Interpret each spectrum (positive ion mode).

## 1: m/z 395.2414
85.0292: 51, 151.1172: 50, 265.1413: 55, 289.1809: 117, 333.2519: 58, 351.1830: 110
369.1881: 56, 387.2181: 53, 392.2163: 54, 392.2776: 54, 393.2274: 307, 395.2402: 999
Unknown. tR 310 s.

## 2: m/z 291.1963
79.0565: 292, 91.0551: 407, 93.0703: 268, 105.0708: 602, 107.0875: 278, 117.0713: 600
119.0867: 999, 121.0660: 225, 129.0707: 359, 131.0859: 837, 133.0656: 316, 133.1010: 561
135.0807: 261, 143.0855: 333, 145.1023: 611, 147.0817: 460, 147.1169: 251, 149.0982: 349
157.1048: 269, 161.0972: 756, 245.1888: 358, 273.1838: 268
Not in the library, but it fragments like Quadrone (CC1(C)CC23C4COC(=O)C2CCC1C3CC4=O) offset by +42.0470 = +C3H6. So [M+H]+ of C18H26O3. The formula is firmer than the structure. tR 317 s.
Fragment ions: m/z 91.0551 C7H7+; m/z 93.0703 C7H9+ loss of C11H18O3; m/z 105.0708 C8H9+ loss of C10H18O3; m/z 117.0713 C9H9+ loss of C9H18O3; m/z 119.0867 C9H11+ loss of C9H16O3; m/z 121.0660 C8H9O+ loss of C10H18O2; m/z 129.0707 C10H9+ loss of C8H18O3; m/z 131.0859 C10H11+ loss of C8H16O3; m/z 133.0656 C9H9O+ loss of C9H18O2; m/z 133.1010 C10H13+ loss of C8H14O3; m/z 135.0807 C9H11O+ loss of C9H16O2; m/z 143.0855 C11H11+ loss of C7H16O3; m/z 145.1023 C11H13+ loss of C7H14O3; m/z 147.0817 C10H11O+ loss of C8H16O2; m/z 147.1169 C11H15+ loss of C7H12O3; m/z 161.0972 C11H13O+ loss of C7H14O2

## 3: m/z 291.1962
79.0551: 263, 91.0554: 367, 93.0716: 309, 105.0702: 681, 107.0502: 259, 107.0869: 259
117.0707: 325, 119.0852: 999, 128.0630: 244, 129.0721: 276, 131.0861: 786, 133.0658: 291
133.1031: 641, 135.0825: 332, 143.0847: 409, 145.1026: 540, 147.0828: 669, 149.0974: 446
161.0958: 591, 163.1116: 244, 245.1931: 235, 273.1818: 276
Composition C18H27O3+; not identified further. Confidence 1.00. tR 319 s.
Possible structures for C18H26O3 [M+H]+ (probability): 22% CCC=CC=C1C(=O)C=CC1CCCCCCCC(=O)O; 78% other
Fragment ions: m/z 79.0551 C6H7+; m/z 91.0554 C7H7+; m/z 105.0702 C8H9+ loss of C10H18O3; m/z 107.0502 C7H7O+ loss of C11H20O2; m/z 107.0869 C8H11+ loss of C10H16O3; m/z 117.0707 C9H9+ loss of C9H18O3; m/z 119.0852 C9H11+ loss of C9H16O3; m/z 128.0630 C10H8+•; m/z 131.0861 C10H11+ loss of C8H16O3; m/z 133.0658 C9H9O+ loss of C9H18O2; m/z 145.1026 C11H13+ loss of C7H14O3; m/z 149.0974 C10H13O+ loss of C8H14O2

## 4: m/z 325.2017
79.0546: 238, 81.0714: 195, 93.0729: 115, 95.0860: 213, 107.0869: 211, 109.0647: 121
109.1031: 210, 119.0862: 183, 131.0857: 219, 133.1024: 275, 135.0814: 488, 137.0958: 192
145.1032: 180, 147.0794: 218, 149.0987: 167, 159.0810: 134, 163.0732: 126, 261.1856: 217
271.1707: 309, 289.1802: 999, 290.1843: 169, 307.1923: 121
Composition C18H29O5+; not identified further. Confidence 0.99. tR 294 s.
Fragment ions: m/z 79.0546 C6H7+; m/z 95.0860 C7H11+; m/z 107.0869 C8H11+; m/z 109.0647 C7H9O+; m/z 119.0862 C9H11+; m/z 131.0857 C10H11+ loss of C8H18O5; m/z 133.1024 C10H13+ loss of C8H16O5; m/z 135.0814 C9H11O+ loss of C9H18O4; m/z 159.0810 C11H11O+ loss of C7H18O4; m/z 261.1856 C17H25O2+ loss of CH2O2 + H2O; m/z 271.1707 C18H23O2+ loss of 3 H2O; m/z 289.1802 C18H25O3+ loss of 2 H2O; m/z 307.1923 C18H27O4+ loss of H2O

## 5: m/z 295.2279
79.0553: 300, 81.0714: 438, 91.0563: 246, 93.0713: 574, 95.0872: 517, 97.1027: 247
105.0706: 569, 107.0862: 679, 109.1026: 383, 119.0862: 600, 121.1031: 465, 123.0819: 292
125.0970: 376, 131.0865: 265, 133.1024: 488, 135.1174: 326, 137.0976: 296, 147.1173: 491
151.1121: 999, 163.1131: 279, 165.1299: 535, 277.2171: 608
Likely formula C18H30O3 ([M+H]+, ion C18H31O3+). Confidence 0.88. tR 312 s.
Fragment ions: m/z 79.0553 C6H7+; m/z 93.0713 C7H9+; m/z 97.1027 C7H13+ loss of C11H18O3; m/z 105.0706 C8H9+ loss of C10H22O3; m/z 107.0862 C8H11+ loss of C10H20O3; m/z 109.1026 C8H13+ loss of C10H18O3; m/z 119.0862 C9H11+ loss of C9H20O3; m/z 123.0819 C8H11O+ loss of C10H20O2; m/z 125.0970 C8H13O+ loss of C10H18O2; m/z 131.0865 C10H11+ loss of C8H20O3; m/z 133.1024 C10H13+ loss of C8H18O3; m/z 135.1174 C10H15+ loss of C8H16O3; m/z 137.0976 C9H13O+ loss of C9H18O2; m/z 147.1173 C11H15+ loss of C7H16O3; m/z 151.1121 C10H15O+ loss of C8H16O2; m/z 163.1131 C11H15O+ loss of C7H16O2; m/z 277.2171 C18H29O2+ loss of H2O

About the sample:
Source given for the study: food metagenome
MS platform: maXis
Study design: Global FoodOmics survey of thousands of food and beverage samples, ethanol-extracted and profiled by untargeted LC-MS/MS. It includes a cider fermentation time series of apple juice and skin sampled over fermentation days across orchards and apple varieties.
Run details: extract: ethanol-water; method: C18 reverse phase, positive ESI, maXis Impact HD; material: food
Data set: GFOP - Food - Plate1-26;28
